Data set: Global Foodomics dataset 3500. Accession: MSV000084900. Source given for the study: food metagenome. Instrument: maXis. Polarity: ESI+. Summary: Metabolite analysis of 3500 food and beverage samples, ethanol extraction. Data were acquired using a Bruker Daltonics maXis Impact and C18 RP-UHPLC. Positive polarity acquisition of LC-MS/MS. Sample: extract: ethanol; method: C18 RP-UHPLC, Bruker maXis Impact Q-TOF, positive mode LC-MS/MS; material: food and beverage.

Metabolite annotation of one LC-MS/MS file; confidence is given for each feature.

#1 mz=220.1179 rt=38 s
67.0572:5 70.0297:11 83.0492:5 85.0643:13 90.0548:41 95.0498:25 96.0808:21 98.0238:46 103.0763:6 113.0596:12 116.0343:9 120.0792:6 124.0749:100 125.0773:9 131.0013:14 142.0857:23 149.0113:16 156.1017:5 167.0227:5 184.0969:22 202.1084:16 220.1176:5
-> Best structure, with high confidence: pantothenic acid, CC(C)(CO)C(O)C(=O)NCCC(=O)O (C9H17NO5, [M+H]+). Likely class: Organooxygen compounds.
Possible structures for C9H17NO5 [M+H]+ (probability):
  pantothenic acid, CC(C)(CO)C(O)C(=O)NCCC(=O)O: 93%
  other: 7%
Peaks:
  70.0297 = C3H4NO+ (C6H14O4 lost)
  83.0492 = C5H7O+ (C4H11NO4 lost)
  85.0643 = C5H9O+ (C4H9NO4 lost)
  90.0548 = C3H8NO2+ (C6H10O3 lost)
  95.0498 = C6H7O+ (C3H11NO4 lost)
  96.0808 = C6H10N+ (C3H8O5 lost)
  98.0238 = C4H4NO2+ (C5H14O3 lost)
  113.0596 = C6H9O2+ (C3H9NO3 lost)
  116.0343 = C4H6NO3+ (piece *C(=O)NCCC(=O)O)
  124.0749 = C7H10NO+ (C2H8O4 lost)
  142.0857 = C7H12NO2+ (C2H6O3 lost)
  156.1017 = C8H14NO2+ (CH2O2 + H2O lost)
  184.0969 = C9H14NO3+ (2 H2O lost)
  220.1176 = C9H18NO5+ (precursor)

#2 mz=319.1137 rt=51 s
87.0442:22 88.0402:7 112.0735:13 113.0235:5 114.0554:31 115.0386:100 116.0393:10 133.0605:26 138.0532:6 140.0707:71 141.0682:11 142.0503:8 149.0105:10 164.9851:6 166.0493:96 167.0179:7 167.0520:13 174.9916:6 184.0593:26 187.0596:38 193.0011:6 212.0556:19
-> Likely formula C12H18N2O8 ([M+H]+, ion C12H19N2O8+). Likely class: Carboxylic acids and derivatives.
Peaks:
  87.0442 = C4H7O2+
  88.0402 = C3H6NO2+
  113.0235 = C5H5O3+
  114.0554 = C5H8NO2+
  115.0386 = C5H7O3+
  133.0605 = C4H9N2O3+ (C8H10O5 lost)
  140.0707 = C7H10NO2+ (C5H9NO6 lost)
  142.0503 = C6H8NO3+ (C6H11NO5 lost)
  166.0493 = C8H8NO3+ (C4H11NO5 lost)
  167.0179 = C4H7O7+ (C8H12N2O lost)
  184.0593 = C8H10NO4+ (C4H9NO4 lost)
  187.0596 = C8H11O5+ (C4H8N2O3 lost)
  212.0556 = C9H10NO5+ (C3H9NO3 lost)

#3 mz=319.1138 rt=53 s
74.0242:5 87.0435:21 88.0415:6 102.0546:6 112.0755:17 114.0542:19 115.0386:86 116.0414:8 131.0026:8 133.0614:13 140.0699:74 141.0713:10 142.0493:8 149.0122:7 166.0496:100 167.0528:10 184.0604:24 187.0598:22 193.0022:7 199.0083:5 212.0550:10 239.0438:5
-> Likely formula C12H18N2O8 ([M+H]+, ion C12H19N2O8+). Likely class: Carboxylic acids and derivatives.
Peaks:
  74.0242 = C2H4NO2+
  87.0435 = C4H7O2+
  102.0546 = C4H8NO2+
  112.0755 = C6H10NO+
  114.0542 = C5H8NO2+
  115.0386 = C5H7O3+
  133.0614 = C4H9N2O3+ (C8H10O5 lost)
  140.0699 = C7H10NO2+ (C5H9NO6 lost)
  142.0493 = C6H8NO3+ (C6H11NO5 lost)
  166.0496 = C8H8NO3+ (C4H11NO5 lost)
  184.0604 = C8H10NO4+ (C4H9NO4 lost)
  187.0598 = C8H11O5+ (C4H8N2O3 lost)
  212.0550 = C9H10NO5+ (C3H9NO3 lost)

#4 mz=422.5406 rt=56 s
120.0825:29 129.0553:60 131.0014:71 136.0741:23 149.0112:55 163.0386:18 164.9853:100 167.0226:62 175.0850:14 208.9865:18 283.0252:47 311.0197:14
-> No confident match or formula.

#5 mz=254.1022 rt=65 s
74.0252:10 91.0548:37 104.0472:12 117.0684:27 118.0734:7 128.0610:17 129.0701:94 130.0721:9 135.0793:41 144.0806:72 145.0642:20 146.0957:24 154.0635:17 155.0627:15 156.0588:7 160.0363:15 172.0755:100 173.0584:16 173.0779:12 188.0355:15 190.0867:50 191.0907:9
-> Likely formula C12H15NO5 ([M+H]+, ion C12H16NO5+).
Possible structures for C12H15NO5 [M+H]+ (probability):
  4-amino-2-benzyl-2-hydroxypentanedioic acid, NC(CC(O)(Cc1ccccc1)C(=O)O)C(=O)O: 30%
  NC(C(=O)O)C(O)C(Cc1ccccc1)C(=O)O (in silico): 4%
  3-amino-2-hydroxy-2-(2-phenylethyl)butanedioic acid, NC(C(=O)O)C(O)(CCc1ccccc1)C(=O)O: 4%
  other: 62%
Peaks:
  91.0548 = C7H7+ (C5H9NO5 lost)
  128.0610 = C10H8+•
  129.0701 = C10H9+ (C2H7NO5 lost)
  144.0806 = C10H10N+ (C2H6O5 lost)
  145.0642 = C10H9O+ (C2H7NO4 lost)
  146.0957 = C10H12N+ (C2H4O5 lost)
  172.0755 = C11H10NO+ (CH6O4 lost)
  190.0867 = C11H12NO2+ (CH2O2 + H2O lost)
